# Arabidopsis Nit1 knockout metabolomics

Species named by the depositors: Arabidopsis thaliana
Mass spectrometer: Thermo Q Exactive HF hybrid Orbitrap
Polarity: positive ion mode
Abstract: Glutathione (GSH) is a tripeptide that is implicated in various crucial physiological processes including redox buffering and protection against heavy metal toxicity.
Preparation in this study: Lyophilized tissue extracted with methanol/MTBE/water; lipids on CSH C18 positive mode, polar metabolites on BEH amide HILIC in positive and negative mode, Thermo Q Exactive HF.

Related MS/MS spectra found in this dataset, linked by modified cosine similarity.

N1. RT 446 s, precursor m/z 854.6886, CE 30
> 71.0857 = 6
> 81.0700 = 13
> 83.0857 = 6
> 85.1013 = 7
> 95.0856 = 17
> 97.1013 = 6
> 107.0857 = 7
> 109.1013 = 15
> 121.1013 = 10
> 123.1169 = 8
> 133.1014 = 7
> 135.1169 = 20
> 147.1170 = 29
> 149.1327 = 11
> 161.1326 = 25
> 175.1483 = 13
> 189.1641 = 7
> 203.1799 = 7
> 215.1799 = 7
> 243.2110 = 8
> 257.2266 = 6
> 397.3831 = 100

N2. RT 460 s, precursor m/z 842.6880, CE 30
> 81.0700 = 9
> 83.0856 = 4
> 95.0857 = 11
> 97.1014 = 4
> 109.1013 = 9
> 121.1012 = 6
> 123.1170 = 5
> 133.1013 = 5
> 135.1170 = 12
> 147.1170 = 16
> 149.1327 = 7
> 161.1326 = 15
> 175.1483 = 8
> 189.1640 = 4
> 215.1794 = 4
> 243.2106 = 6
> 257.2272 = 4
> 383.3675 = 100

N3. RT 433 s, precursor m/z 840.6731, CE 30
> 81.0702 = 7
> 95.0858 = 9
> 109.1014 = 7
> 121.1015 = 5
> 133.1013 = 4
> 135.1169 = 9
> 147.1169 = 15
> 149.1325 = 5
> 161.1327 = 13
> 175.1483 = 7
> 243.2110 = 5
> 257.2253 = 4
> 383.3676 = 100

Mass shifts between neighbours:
N3 to N1: +14.0154, +CH2
N3 to N2: +2.0149, +H2

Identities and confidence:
N1: Fragment formulas: 397.3831 C29H49+, 161.1326 C12H17+, 147.1170 C11H15+, 135.1169 C10H15+, 109.1013 C8H13+, 95.0856 C7H11+. CCC=CCC=CCC=CCCCCCCCC(=O)OCC1OC(OC2CCC3(C)C(=CCC4C3CCC3(C)C(C(C)CCC(CC)C(C)C)CCC43)C2)C(O)C(O)C1O or a close isomer (C53H88O7, [M+NH4]+). Likely class: Steroids and steroid derivatives.
N3: Likely formula C52H86O7 ([M+NH4]+, ion C52H90NO7+). Likely class: Steroids and steroid derivatives.
N2: Fragment formulas: 383.3675 C28H47+, 147.1170 C11H15+. Likely formula C52H88O7 ([M+NH4]+, ion C52H92NO7+). Likely class: Steroids and steroid derivatives.
